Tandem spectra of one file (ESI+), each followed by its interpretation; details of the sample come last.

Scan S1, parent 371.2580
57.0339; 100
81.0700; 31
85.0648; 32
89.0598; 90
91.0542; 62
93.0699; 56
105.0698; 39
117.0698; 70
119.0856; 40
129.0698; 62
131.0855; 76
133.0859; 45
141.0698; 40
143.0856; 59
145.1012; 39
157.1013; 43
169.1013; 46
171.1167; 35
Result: The ion is C24H35O3+. Confidence 0.99. Observed at 315 s.
Assigned peaks: 57.0339: C3H5O+; 81.0700: C6H9+; 85.0648: C5H9O+; 91.0542: C7H7+; 93.0699: C7H9+; 105.0698: C8H9+; 117.0698: C9H9+; 119.0856: C9H11+; 129.0698: C10H9+; 131.0855: C10H11+; 141.0698: C11H9+; 143.0856: C11H11+; 145.1012: C11H13+; 157.1013: C12H13+; 169.1013: C13H13+; 171.1167: C13H15+

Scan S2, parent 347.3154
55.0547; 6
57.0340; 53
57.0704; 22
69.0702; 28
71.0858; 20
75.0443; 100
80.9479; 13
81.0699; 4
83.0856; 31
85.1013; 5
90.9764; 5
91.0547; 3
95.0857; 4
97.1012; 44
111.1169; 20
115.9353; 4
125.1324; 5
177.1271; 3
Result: C20H43O4+; most likely C20H42O4 as [M+H]+. No structure assigned. Confidence 0.99. Observed at 320 s.
Possible structures for C20H42O4 [M+H]+ (probability): 3-(2-hydroxyheptadecoxy)propane-1,2-diol, CCCCCCCCCCCCCCCC(O)COCC(O)CO, p=0.05; 1-O-(2R-methoxy-hexadecyl)-glycerol, CCCCCCCCCCCCCCC(COCC(O)CO)OC, p=0.05; none of these, p=0.90
Assigned peaks: 55.0547: C4H7+; 57.0340: C3H5O+; 57.0704: C4H9+; 69.0702: C5H9+; 71.0858: C5H11+; 75.0443: C3H7O2+; 83.0856: C6H11+; 85.1013: C6H13+; 97.1012: C7H13+; 111.1169: C8H15+; 125.1324: C9H17+

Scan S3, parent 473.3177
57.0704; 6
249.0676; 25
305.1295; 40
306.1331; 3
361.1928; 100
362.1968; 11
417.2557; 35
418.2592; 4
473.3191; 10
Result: C29H46O3P+; most likely C29H45O3P as [M+H]+. No structure assigned. Likely class: Benzene and substituted derivatives. Confidence 0.94. Observed at 365 s.
Possible structures for C29H45O3P [M+H]+ (probability): CC(C)(C)c1ccc(OP(C)(=O)Oc2ccc(C(C)(C)C)cc2C(C)(C)C)c(C(C)(C)C)c1, p=0.25; bis(2,4-ditert-butylphenyl) methyl phosphite, COP(Oc1ccc(C(C)(C)C)cc1C(C)(C)C)Oc1ccc(C(C)(C)C)cc1C(C)(C)C, p=0.14; Cc1cc(C(C)(C)C)c(OP(O)Oc2ccc(C(C)(C)C)cc2C(C)(C)C)c(C(C)(C)C)c1, p=0.11; none of these, p=0.50
Assigned peaks: 57.0704: C4H9+; 249.0676: C13H14O3P+; 305.1295: C17H22O3P+; 361.1928: C21H30O3P+; 417.2557: C25H38O3P+; 473.3191: C29H46O3P+ precursor

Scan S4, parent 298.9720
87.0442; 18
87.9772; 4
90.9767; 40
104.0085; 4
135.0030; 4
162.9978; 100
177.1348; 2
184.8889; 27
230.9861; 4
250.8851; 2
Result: No annotation. Observed at 426 s.

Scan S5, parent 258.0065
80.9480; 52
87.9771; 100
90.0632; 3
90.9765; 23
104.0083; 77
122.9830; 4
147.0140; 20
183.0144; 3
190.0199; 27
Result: Unassigned. Observed at 485 s.

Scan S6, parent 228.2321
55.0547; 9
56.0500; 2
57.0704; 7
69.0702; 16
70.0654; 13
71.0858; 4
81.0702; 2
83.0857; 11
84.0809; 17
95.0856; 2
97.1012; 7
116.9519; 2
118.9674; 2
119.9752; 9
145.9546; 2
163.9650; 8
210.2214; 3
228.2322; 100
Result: The ion is C14H30NO+. Confidence 1.00. Observed at 321 s.
Assigned peaks: 55.0547: C4H7+; 56.0500: C3H6N+; 57.0704: C4H9+; 69.0702: C5H9+; 70.0654: C4H8N+; 71.0858: C5H11+; 81.0702: C6H9+; 83.0857: C6H11+; 84.0809: C5H10N+; 95.0856: C7H11+; 97.1012: C7H13+; 210.2214: C14H28N+; 228.2322: C14H30NO+ precursor

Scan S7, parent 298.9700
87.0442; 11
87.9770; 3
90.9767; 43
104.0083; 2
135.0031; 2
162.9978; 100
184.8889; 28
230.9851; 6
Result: Unknown. Observed at 456 s.

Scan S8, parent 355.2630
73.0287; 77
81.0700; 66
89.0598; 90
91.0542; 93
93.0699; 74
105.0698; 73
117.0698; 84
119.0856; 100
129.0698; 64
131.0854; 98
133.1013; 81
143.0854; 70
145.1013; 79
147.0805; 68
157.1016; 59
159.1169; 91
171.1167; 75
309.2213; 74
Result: The ion is C24H35O2+. Confidence 0.98. Observed at 312 s.
Assigned peaks: 73.0287: C3H5O2+; 81.0700: C6H9+; 91.0542: C7H7+; 93.0699: C7H9+; 105.0698: C8H9+; 117.0698: C9H9+; 119.0856: C9H11+; 129.0698: C10H9+; 131.0854: C10H11+; 133.1013: C10H13+; 143.0854: C11H11+; 145.1013: C11H13+; 147.0805: C10H11O+; 157.1016: C12H13+; 159.1169: C12H15+; 171.1167: C13H15+; 309.2213: C22H29O+

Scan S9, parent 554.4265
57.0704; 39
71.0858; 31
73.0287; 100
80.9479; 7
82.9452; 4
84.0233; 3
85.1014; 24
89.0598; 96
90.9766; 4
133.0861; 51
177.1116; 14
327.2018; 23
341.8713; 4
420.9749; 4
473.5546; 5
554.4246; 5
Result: C28H60NO9+; most likely C28H56O9 as [M+NH4]+. No structure assigned. Confidence 0.99. Observed at 329 s.
Possible structures for C28H56O9 [M+NH4]+ (probability): CCCCCCCCCCCCCC(=O)OCCOCCOCCOCCOCCOCCOCCO, p=0.25; none of these, p=0.75
Assigned peaks: 57.0704: C4H9+; 71.0858: C5H11+; 73.0287: C3H5O2+; 85.1014: C6H13+; 89.0598: C4H9O2+; 133.0861: C6H13O3+; 177.1116: C8H17O4+; 327.2018: C14H31O8+; 554.4246: C28H60NO9+ precursor

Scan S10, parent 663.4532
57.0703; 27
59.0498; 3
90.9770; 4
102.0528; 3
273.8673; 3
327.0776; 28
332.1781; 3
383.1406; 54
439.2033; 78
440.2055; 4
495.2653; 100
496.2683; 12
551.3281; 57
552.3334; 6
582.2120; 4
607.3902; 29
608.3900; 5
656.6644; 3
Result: Formula C42H63O4P, ion [M+H]+. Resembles Tris(2,4-di-tert-butylphenyl)phosphate (c1cc(OP(=O)(Oc2ccc(C(C)(C)C)cc2C(C)(C)C)Oc2ccc(C(C)(C)C)cc2C(C)(C)C)c(C(C)(C)C)cc1C(C)(C)C) but not peak for peak; possibly an isomer. Class: Organic phosphoric acids and derivatives. Observed at 452 s.
Assigned peaks: 327.0776: C18H16O4P+; 383.1406: C22H24O4P+; 439.2033: C26H32O4P+; 495.2653: C30H40O4P+; 551.3281: C34H48O4P+; 607.3902: C38H56O4P+

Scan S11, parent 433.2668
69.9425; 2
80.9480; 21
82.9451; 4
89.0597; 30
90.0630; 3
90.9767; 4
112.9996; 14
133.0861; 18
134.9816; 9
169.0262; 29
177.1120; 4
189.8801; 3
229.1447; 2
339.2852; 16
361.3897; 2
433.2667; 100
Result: C20H43NaO6P+; most likely C20H43O6P as [M+Na]+. No structure assigned. Confidence 0.93. Observed at 326 s.
Possible structures for C20H43O6P [M+Na]+ (probability): mlpa(O-16:0), CCCCCCCCCCCCCCCCOCC(O)COP(=O)(O)OC, p=0.48; 2,3-dioctoxypropyl methyl hydrogen phosphate, CCCCCCCCOCC(COP(=O)(O)OC)OCCCCCCCC, p=0.05; none of these, p=0.47
Assigned peaks: 89.0597: C4H9O2+; 133.0861: C6H13O3+; 134.9816: CH5NaO4P+; 433.2667: C20H43NaO6P+ precursor

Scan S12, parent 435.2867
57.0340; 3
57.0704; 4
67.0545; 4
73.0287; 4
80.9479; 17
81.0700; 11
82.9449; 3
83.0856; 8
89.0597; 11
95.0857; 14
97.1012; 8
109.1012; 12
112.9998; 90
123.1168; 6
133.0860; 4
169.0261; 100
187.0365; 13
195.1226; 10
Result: C22H44O6P+; most likely C22H43O6P as [M+H]+. No structure assigned. Confidence 0.96. Observed at 344 s.
Possible structures for C22H43O6P [M+H]+ (probability): CCCCCCCCC=CCCCCCCC=COCC(O)COP(=O)(O)OC (in silico), p=0.15; none of these, p=0.85
Assigned peaks: 57.0704: C4H9+; 81.0700: C6H9+; 83.0856: C6H11+; 95.0857: C7H11+; 97.1012: C7H13+; 109.1012: C8H13+; 112.9998: CH6O4P+; 123.1168: C9H15+; 169.0261: C4H10O5P+; 187.0365: C4H12O6P+

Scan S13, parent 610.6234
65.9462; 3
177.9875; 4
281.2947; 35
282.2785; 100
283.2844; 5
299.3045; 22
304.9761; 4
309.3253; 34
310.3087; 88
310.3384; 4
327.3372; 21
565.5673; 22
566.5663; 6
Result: The ion is C38H80N3O2+. Another ion of the same compound would help confirm this. Confidence 0.97. Observed at 430 s.
Assigned peaks: 281.2947: C18H37N2+; 282.2785: C18H36NO+; 299.3045: C18H39N2O+; 309.3253: C20H41N2+; 327.3372: C20H43N2O+; 565.5673: C36H73N2O2+

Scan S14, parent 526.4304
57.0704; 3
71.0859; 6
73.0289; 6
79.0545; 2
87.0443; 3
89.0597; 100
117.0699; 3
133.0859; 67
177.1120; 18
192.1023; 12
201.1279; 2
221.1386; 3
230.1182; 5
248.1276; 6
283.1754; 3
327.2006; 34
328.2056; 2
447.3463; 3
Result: C27H60NO8+; most likely C27H56O8 as [M+NH4]+. No structure assigned. Likely class: Organooxygen compounds. Confidence 0.96. Observed at 306 s.
Possible structures for C27H56O8 [M+NH4]+ (probability): CCCCCCCCCCCCCOCCOCCOCCOCCOCCOCCOCCO, p=0.19; CCCCCCCCCCCC(C)OCCOCCOCCOCCOCCOCCOCCO (in silico), p=0.10; none of these, p=0.71
Assigned peaks: 71.0859: C5H11+; 73.0289: C3H5O2+; 192.1023: C11H14NO2+; 327.2006: C14H31O8+

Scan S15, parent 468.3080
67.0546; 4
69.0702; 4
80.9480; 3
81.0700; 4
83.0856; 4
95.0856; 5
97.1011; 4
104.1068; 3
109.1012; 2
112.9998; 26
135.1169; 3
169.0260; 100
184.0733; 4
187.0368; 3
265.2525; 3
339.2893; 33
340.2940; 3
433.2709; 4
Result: C22H47NO7P+; most likely C22H43O7P as [M+NH4]+. No structure assigned. Confidence 0.96. Observed at 309 s.
Possible structures for C22H43O7P [M+NH4]+ (probability): CCCCCCCCC=CCCCCCCCC(=O)OCC(O)COP(=O)(O)OC, p=0.46; CCCCCCCCC=CCCCCCCCC(=O)OC(CO)COP(=O)(O)OC, p=0.10; none of these, p=0.44
Assigned peaks: 69.0702: C5H9+; 95.0856: C7H11+; 97.1011: C7H13+; 112.9998: CH6O4P+; 169.0260: C4H10O5P+; 339.2893: C21H39O3+

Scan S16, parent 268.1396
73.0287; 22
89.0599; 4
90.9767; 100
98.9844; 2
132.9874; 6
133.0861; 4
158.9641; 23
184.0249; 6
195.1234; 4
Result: Not annotated. Observed at 450 s.

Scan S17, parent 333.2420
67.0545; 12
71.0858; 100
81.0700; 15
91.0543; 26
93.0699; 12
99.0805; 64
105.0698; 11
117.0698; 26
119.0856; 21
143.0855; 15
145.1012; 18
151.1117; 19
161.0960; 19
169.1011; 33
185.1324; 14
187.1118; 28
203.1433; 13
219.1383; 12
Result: The ion is C21H33O3+. Confidence 1.00. Observed at 307 s.
Assigned peaks: 67.0545: C5H7+; 71.0858: C5H11+; 81.0700: C6H9+; 91.0543: C7H7+; 93.0699: C7H9+; 99.0805: C6H11O+; 105.0698: C8H9+; 117.0698: C9H9+; 119.0856: C9H11+; 143.0855: C11H11+; 145.1012: C11H13+; 151.1117: C10H15O+; 161.0960: C11H13O+; 169.1011: C13H13+; 185.1324: C14H17+; 187.1118: C13H15O+; 203.1433: C14H19O+; 219.1383: C14H19O2+

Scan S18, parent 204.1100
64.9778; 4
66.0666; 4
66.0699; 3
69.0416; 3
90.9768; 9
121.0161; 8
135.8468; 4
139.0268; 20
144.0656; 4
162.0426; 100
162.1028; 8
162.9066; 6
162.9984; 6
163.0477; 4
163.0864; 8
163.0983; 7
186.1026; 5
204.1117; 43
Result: Unknown. Observed at 413 s.

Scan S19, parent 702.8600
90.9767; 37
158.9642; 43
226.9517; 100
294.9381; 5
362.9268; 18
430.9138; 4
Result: No confident match or formula. Observed at 492 s.

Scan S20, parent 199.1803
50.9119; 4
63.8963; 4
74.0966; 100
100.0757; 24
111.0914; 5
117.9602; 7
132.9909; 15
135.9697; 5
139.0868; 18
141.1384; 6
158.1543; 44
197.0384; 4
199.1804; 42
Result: The ion is C11H23N2O+. Confidence 0.98. Observed at 378 s.
Assigned peaks: 74.0966: C4H12N+; 100.0757: C5H10NO+; 111.0914: C6H11N2+; 141.1384: C8H17N2+; 158.1543: C9H20NO+; 199.1804: C11H23N2O+ precursor

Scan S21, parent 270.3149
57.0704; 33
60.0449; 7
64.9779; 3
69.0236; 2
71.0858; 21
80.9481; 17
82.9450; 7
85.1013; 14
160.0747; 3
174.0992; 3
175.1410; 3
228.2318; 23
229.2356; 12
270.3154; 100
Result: The ion is C18H40N+. Confidence 0.95. Observed at 320 s.
Assigned peaks: 57.0704: C4H9+; 71.0858: C5H11+; 85.1013: C6H13+; 270.3154: C18H40N+ precursor

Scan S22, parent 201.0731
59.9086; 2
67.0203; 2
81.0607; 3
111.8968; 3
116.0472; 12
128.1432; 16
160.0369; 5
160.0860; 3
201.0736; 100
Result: Unassigned. Observed at 411 s.

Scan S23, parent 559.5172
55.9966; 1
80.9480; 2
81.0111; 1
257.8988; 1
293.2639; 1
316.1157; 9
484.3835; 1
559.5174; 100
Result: Not annotated. Observed at 310 s.

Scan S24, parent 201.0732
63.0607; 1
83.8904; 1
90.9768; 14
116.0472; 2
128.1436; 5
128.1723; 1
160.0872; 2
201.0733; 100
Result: Unknown. Observed at 486 s.

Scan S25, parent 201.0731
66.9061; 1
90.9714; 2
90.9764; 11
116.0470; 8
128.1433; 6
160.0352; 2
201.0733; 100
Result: No annotation. Observed at 422 s.

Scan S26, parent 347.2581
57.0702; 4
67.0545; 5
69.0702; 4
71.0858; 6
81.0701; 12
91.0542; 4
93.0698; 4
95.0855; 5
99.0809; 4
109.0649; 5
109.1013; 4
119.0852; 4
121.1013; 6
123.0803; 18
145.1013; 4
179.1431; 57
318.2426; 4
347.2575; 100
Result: The ion is C22H35O3+. Confidence 0.99. Observed at 317 s.
Assigned peaks: 57.0702: C4H9+; 67.0545: C5H7+; 69.0702: C5H9+; 71.0858: C5H11+; 81.0701: C6H9+; 91.0542: C7H7+; 93.0698: C7H9+; 95.0855: C7H11+; 99.0809: C6H11O+; 109.0649: C7H9O+; 109.1013: C8H13+; 119.0852: C9H11+; 121.1013: C9H13+; 123.0803: C8H11O+; 145.1013: C11H13+; 179.1431: C12H19O+; 347.2575: C22H35O3+ precursor

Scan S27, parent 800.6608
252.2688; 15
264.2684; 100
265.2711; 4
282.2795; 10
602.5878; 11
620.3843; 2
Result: Lipid HexCer 40:1;O3 (C46H89NO9, [M+H]+); chains and positions are not fixed. Confidence 0.95. Observed at 370 s.
Assigned peaks: 252.2688: C17H34N+; 264.2684: C18H34N+; 282.2795: C18H36NO+; 602.5878: C40H76NO2+

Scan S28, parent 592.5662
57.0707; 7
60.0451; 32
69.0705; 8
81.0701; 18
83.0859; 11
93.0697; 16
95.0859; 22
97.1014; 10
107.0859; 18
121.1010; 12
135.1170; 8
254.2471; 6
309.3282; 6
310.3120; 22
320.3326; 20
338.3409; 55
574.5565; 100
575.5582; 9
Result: C38H74NO3+; most likely C38H73NO3 as [M+H]+. No structure assigned. Confidence 0.82. Observed at 375 s.
Assigned peaks: 57.0707: C4H9+; 60.0451: C2H6NO+; 69.0705: C5H9+; 81.0701: C6H9+; 83.0859: C6H11+; 93.0697: C7H9+; 95.0859: C7H11+; 97.1014: C7H13+; 107.0859: C8H11+; 121.1010: C9H13+; 135.1170: C10H15+; 254.2471: C16H32NO+; 338.3409: C22H44NO+; 574.5565: C38H72NO2+

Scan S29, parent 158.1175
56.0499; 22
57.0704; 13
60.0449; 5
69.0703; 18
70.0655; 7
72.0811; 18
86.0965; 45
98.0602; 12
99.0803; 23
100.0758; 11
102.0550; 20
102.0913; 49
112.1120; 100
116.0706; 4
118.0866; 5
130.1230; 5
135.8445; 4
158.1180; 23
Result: C8H16NO2+; most likely C8H15NO2 as [M+H]+. No structure assigned. Confidence 0.83. Observed at 393 s.
Possible structures for C8H15NO2 [M+H]+ (probability): 2-(ethenylamino)-4-methylpentanoic acid, C=CNC(CC(C)C)C(=O)O, p=0.12; 2-methyl-4-(2-methylpropyl)-1,3-oxazolidin-5-one, CC(C)CC1NC(C)OC1=O, p=0.04; none of these, p=0.84
Assigned peaks: 56.0499: C3H6N+; 57.0704: C4H9+; 60.0449: C2H6NO+; 69.0703: C5H9+; 70.0655: C4H8N+; 72.0811: C4H10N+; 86.0965: C5H12N+; 98.0602: C5H8NO+; 99.0803: C6H11O+; 100.0758: C5H10NO+; 102.0550: C4H8NO2+; 102.0913: C5H12NO+; 112.1120: C7H14N+; 118.0866: C5H12NO2+; 130.1230: C7H16NO+; 158.1180: C8H16NO2+ precursor

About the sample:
Source given for the study: environmental samples
MS platform: Q Exactive
Preparation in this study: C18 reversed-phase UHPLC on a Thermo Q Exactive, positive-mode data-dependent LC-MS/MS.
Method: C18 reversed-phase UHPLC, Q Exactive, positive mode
Study: EMP 500 Metabolomics
